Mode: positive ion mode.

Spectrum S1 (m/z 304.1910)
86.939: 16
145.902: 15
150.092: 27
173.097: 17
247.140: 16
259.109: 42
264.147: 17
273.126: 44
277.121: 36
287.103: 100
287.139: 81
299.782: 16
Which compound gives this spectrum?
Not annotated. Retention 106 s.

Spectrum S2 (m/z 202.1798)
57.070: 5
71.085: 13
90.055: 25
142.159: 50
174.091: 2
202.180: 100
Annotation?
Ion C11H24NO2+, likely [M+H]+ of C11H23NO2; structure open. Class: Carboxylic acids and derivatives. Estimated probability 0.99. Retention 376 s.
Peaks:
- m/z 202.180 C11H24NO2+ precursor
- m/z 142.159 C9H20N+ loss of C2H4O2
- m/z 90.055 C3H8NO2+
- m/z 71.085 C5H11+
- m/z 57.070 C4H9+

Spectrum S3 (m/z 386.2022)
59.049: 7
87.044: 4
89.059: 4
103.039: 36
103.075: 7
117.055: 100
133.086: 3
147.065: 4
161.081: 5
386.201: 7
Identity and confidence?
Ion C15H32NO10+, likely [M+NH4]+ of C15H28O10; structure open. Class: Carboxylic acids and derivatives. Estimated probability 0.94. Retention 345 s.
Structure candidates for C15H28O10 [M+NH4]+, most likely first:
- COC(=O)COCCOCCOCCOCCOCCOCC(=O)O: 26%
- not listed: 74%
Peaks:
- m/z 386.201 C15H32NO10+ precursor
- m/z 161.081 C7H13O4+
- m/z 117.055 C5H9O3+
- m/z 103.075 C5H11O2+
- m/z 103.039 C4H7O3+
- m/z 89.059 C4H9O2+
- m/z 59.049 C3H7O+

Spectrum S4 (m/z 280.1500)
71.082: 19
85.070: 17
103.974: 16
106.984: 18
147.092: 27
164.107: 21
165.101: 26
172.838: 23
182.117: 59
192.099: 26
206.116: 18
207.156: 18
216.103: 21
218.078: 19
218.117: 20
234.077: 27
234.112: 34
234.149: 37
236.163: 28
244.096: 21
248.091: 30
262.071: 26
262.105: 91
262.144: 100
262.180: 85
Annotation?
Unknown. Retention 73 s.

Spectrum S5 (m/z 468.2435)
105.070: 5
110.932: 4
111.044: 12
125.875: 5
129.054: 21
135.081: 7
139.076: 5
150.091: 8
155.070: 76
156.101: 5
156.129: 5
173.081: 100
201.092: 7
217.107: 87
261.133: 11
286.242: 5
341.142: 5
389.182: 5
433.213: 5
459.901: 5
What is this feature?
Ion C20H38NO11+, likely [M+NH4]+ of C20H34O11; structure open. Class: Carboxylic acids and derivatives. Estimated probability 0.92. Retention 561 s.
Structure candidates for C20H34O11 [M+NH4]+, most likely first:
- O=C(O)CCCCC(=O)OCCOCCOCCOCCOC(=O)CCCCC(=O)O: 7%
- O=C(CCCCC(=O)OCCOCCOC(=O)CCCCC(=O)OCCO)OCCO (in silico): 5%
- not listed: 88%
Peaks:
- m/z 261.133 C12H21O6+
- m/z 217.107 C10H17O5+
- m/z 173.081 C8H13O4+
- m/z 156.101 C8H14NO2+
- m/z 155.070 C8H11O3+
- m/z 150.091 C9H12NO+
- m/z 139.076 C8H11O2+
- m/z 135.081 C9H11O+
- m/z 129.054 C6H9O3+
- m/z 111.044 C6H7O2+
- m/z 105.070 C8H9+

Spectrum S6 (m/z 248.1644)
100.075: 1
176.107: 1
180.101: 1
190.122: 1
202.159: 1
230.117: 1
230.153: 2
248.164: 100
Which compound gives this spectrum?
Ion formula C15H22NO2+; adduct and structure open. Estimated probability 0.98. Retention 47 s.
Peaks:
- m/z 248.164 C15H22NO2+ precursor
- m/z 230.153 C15H20NO+ loss of H2O
- m/z 202.159 C14H20N+ loss of CH2O2
- m/z 190.122 C12H16NO+ loss of C3H6O
- m/z 180.101 C10H14NO2+ loss of C5H8
- m/z 176.107 C11H14NO+ loss of C4H8O
- m/z 100.075 C5H10NO+

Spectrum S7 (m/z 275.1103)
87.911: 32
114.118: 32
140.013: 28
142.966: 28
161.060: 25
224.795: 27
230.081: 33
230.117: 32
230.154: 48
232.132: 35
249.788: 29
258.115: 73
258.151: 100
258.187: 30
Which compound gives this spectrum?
No annotation. Retention 121 s.

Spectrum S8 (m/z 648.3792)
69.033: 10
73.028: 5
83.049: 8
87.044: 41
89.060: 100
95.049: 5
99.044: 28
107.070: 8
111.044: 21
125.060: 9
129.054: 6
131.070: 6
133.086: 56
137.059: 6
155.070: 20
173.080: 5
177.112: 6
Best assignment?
Ion C28H58NO15+, likely [M+NH4]+ of C28H54O15; structure open. Estimated probability 0.95. Retention 428 s.
Structure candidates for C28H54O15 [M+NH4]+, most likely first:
- OCCOCCOCCOCCOCCOCCOC1COC2C(OCCOCCOCCOCCOCCO)COC12 (in silico): 14%
- not listed: 86%
Peaks:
- m/z 177.112 C8H17O4+
- m/z 173.080 C8H13O4+
- m/z 155.070 C8H11O3+
- m/z 137.059 C8H9O2+
- m/z 133.086 C6H13O3+
- m/z 131.070 C6H11O3+
- m/z 129.054 C6H9O3+
- m/z 125.060 C7H9O2+
- m/z 111.044 C6H7O2+
- m/z 107.070 C4H11O3+
- m/z 99.044 C5H7O2+
- m/z 95.049 C6H7O+
- m/z 89.060 C4H9O2+
- m/z 87.044 C4H7O2+
- m/z 83.049 C5H7O+
- m/z 73.028 C3H5O2+
- m/z 69.033 C4H5O+

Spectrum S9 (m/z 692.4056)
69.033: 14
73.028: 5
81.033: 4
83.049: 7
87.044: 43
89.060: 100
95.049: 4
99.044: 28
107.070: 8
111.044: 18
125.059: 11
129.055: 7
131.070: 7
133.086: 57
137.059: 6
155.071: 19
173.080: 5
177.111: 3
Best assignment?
Ion C30H62NO16+, likely [M+NH4]+ of C30H58O16; structure open. Estimated probability 0.96. Retention 447 s.
Peaks:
- m/z 173.080 C8H13O4+
- m/z 155.071 C8H11O3+
- m/z 137.059 C8H9O2+
- m/z 133.086 C6H13O3+
- m/z 131.070 C6H11O3+
- m/z 129.055 C6H9O3+
- m/z 125.059 C7H9O2+
- m/z 111.044 C6H7O2+
- m/z 107.070 C4H11O3+
- m/z 99.044 C5H7O2+
- m/z 95.049 C6H7O+
- m/z 89.060 C4H9O2+
- m/z 87.044 C4H7O2+
- m/z 83.049 C5H7O+
- m/z 73.028 C3H5O2+
- m/z 69.033 C4H5O+

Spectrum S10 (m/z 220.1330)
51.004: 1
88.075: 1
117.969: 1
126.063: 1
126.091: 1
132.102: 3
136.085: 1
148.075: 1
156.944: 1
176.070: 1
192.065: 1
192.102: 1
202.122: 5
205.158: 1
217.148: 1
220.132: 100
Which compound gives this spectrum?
Ion formula C13H18NO2+; adduct and structure open. Estimated probability 0.90. Retention 68 s.
Peaks:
- m/z 220.132 C13H18NO2+ precursor
- m/z 202.122 C13H16NO+ loss of H2O
- m/z 192.102 C11H14NO2+ loss of C2H4
- m/z 176.070 C10H10NO2+ loss of C3H8
- m/z 148.075 C9H10NO+ loss of C4H8O
- m/z 132.102 C6H14NO2+ loss of C7H4
- m/z 126.091 C7H12NO+ loss of C6H6O
- m/z 88.075 C4H10NO+

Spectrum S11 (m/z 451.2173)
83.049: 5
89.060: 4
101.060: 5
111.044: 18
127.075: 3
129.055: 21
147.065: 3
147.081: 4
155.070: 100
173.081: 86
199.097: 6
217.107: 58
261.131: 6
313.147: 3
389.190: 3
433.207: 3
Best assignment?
Ion C20H35O11+, likely [M+H]+ of C20H34O11; structure open. Class: Carboxylic acids and derivatives. Estimated probability 0.96. Retention 562 s.
Structure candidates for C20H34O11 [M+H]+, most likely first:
- O=C(O)CCCCC(=O)OCCOCCOC(=O)CCCCC(=O)OCCOCCO (in silico): 8%
- O=C(CCCCC(=O)OCCOCCOC(=O)CCCCC(=O)OCCO)OCCO (in silico): 6%
- not listed: 86%
Peaks:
- m/z 217.107 C10H17O5+
- m/z 173.081 C8H13O4+
- m/z 155.070 C8H11O3+
- m/z 129.055 C6H9O3+
- m/z 111.044 C6H7O2+
- m/z 101.060 C5H9O2+
- m/z 89.060 C4H9O2+
- m/z 83.049 C5H7O+

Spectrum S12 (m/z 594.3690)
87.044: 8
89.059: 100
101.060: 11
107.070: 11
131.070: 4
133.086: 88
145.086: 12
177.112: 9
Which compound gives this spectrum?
Ion C25H56NO14+, likely [M+NH4]+ of C25H52O14; structure open. Class: Glycerolipids. Estimated probability 0.97. Retention 384 s.
Structure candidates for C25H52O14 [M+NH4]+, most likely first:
- OCCOCCOCCOCCOCCOCCOCC(O)COCCOCCOCCOCCOCCO (in silico): 7%
- OCCOCCOCCOCCOCCOCCOCCOCCOCCOCCOCCOCC(O)CO (in silico): 5%
- COC(O)COCCOCCOCCOCCOCCOCCOCCOCCOCCOCCOCCO: 4%
- OCCOCCOCCOCCOCCOCCOCCOCC(O)COCCOCCOCCOCCO (in silico): 3%
- not listed: 81%
Peaks:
- m/z 177.112 C8H17O4+
- m/z 145.086 C7H13O3+
- m/z 133.086 C6H13O3+
- m/z 107.070 C4H11O3+
- m/z 101.060 C5H9O2+
- m/z 89.059 C4H9O2+
- m/z 87.044 C4H7O2+

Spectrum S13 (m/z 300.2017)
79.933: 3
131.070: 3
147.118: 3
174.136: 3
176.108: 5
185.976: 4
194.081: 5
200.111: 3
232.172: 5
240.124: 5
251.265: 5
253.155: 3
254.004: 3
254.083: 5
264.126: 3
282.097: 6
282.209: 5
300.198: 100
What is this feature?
Not annotated. Retention 227 s.

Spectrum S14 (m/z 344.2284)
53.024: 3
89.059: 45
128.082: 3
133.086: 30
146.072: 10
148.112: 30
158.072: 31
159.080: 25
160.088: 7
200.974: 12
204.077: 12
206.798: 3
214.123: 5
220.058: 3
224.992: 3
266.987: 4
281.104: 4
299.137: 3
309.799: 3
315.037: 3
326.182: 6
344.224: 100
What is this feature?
Ion formula C14H34NO8+; adduct and structure open. Estimated probability 0.96. Retention 248 s.
Peaks:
- m/z 344.224 C14H34NO8+ precursor
- m/z 160.088 C11H12O+•
- m/z 159.080 C11H11O+
- m/z 158.072 C11H10O+•
- m/z 146.072 C10H10O+•
- m/z 133.086 C6H13O3+
- m/z 89.059 C4H9O2+

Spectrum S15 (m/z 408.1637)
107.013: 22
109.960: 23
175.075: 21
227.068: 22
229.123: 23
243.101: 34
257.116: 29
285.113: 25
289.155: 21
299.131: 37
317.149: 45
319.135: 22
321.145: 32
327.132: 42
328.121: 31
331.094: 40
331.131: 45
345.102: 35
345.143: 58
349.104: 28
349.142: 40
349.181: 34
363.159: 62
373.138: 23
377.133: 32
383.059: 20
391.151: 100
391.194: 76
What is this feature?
Not annotated. Retention 301 s.

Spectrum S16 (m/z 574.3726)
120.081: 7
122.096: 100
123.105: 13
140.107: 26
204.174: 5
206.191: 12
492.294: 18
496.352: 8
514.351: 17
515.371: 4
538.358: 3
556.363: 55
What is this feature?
The ion is best explained as C33H52NO7+. Retention 595 s.
Peaks:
- m/z 556.363 C33H50NO6+ loss of H2O
- m/z 514.351 C31H48NO5+ loss of C2H4O2
- m/z 492.294 C27H42NO7+ loss of C6H10
- m/z 206.191 C14H24N+
- m/z 204.174 C14H22N+
- m/z 140.107 C8H14NO+
- m/z 122.096 C8H12N+
- m/z 120.081 C8H10N+

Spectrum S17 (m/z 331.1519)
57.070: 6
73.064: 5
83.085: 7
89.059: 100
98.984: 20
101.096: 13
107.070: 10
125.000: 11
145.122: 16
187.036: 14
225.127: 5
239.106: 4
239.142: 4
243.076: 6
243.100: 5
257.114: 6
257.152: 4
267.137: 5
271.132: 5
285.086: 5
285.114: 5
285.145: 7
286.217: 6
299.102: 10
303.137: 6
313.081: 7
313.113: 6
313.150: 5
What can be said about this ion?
Ion C12H28O8P+, likely [M+H]+ of C12H27O8P; structure open. Estimated probability 0.94. Retention 415 s.
Structure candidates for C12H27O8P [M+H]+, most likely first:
- CCCCOCCOCCOP(=O)(O)OCCOCCO (in silico): 19%
- CCCCOCCOCCOCCOCCOP(=O)(O)O: 3%
- not listed: 78%
Peaks:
- m/z 257.114 C9H22O6P+ loss of C3H6O2
- m/z 187.036 C4H12O6P+
- m/z 145.122 C8H17O2+
- m/z 125.000 C2H6O4P+
- m/z 107.070 C4H11O3+
- m/z 101.096 C6H13O+
- m/z 98.984 H4O4P+
- m/z 89.059 C4H9O2+
- m/z 83.085 C6H11+
- m/z 73.064 C4H9O+
- m/z 57.070 C4H9+

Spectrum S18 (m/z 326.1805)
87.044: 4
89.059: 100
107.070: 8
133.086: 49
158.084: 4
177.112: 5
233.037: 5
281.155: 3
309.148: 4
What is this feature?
Ion formula C13H28NO8+; adduct and structure open. Estimated probability 0.92. Retention 256 s.
Peaks:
- m/z 177.112 C8H17O4+
- m/z 133.086 C6H13O3+
- m/z 107.070 C4H11O3+
- m/z 89.059 C4H9O2+

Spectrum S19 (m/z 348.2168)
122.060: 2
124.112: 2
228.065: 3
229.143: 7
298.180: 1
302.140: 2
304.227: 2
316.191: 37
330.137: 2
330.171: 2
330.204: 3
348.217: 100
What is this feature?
Ion formula C20H30NO4+; adduct and structure open. Estimated probability 0.99. Retention 398 s.
Peaks:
- m/z 348.217 C20H30NO4+ precursor
- m/z 316.191 C19H26NO3+ loss of CH4O
- m/z 304.227 C19H30NO2+ loss of CO2
- m/z 229.143 C12H21O4+
- m/z 124.112 C8H14N+
- m/z 122.060 C7H8NO+

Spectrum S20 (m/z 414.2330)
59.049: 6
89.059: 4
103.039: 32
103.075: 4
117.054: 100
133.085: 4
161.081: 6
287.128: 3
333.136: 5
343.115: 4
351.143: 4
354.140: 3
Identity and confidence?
Ion C17H36NO10+, likely [M+NH4]+ of C17H32O10; structure open. Class: Carboxylic acids and derivatives. Estimated probability 0.93. Retention 366 s.
Structure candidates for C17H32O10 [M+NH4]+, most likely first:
- COC(=O)CCOCCOCCOCCOCCOCCOCC(=O)OC: 19%
- COC(=O)CCOCCOCCOCCOCCOCCOCCC(=O)O: 9%
- CCOC(=O)COCCOCCOCCOCCOCCOCC(=O)OC (in silico): 8%
- not listed: 64%
Peaks:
- m/z 161.081 C7H13O4+
- m/z 117.054 C5H9O3+
- m/z 103.075 C5H11O2+
- m/z 103.039 C4H7O3+
- m/z 59.049 C3H7O+

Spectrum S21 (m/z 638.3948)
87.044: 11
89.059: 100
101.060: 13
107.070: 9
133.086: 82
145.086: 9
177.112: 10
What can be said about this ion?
Ion C27H60NO15+, likely [M+NH4]+ of C27H56O15; structure open. Class: Glycerolipids. Estimated probability 0.95. Retention 406 s.
Structure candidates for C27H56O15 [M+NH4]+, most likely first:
- OCCOCCOCCOCCOCCOCCOCCOCCOCCOCCOCCOCOCCOCCO: 11%
- OCCOCCOCCOCCOCCOCCOCC(O)COCCOCCOCCOCCOCCOCCO (in silico): 10%
- not listed: 79%
Peaks:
- m/z 177.112 C8H17O4+
- m/z 145.086 C7H13O3+
- m/z 133.086 C6H13O3+
- m/z 107.070 C4H11O3+
- m/z 101.060 C5H9O2+
- m/z 89.059 C4H9O2+
- m/z 87.044 C4H7O2+

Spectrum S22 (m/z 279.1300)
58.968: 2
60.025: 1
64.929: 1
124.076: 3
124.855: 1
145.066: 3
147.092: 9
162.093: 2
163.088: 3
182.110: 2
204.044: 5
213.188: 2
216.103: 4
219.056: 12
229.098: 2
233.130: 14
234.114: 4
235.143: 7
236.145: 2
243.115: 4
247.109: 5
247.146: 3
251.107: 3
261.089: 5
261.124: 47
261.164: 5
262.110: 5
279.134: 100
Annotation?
No confident match or formula. Retention 164 s.

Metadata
Source given for the study: environmental samples
MS platform: Q Exactive
Preparation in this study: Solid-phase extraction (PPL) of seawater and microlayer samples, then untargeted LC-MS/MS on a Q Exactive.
Extract: solid-phase extraction (PPL)
Setting: seaspray mesocosm
Material: total organic matter
Study: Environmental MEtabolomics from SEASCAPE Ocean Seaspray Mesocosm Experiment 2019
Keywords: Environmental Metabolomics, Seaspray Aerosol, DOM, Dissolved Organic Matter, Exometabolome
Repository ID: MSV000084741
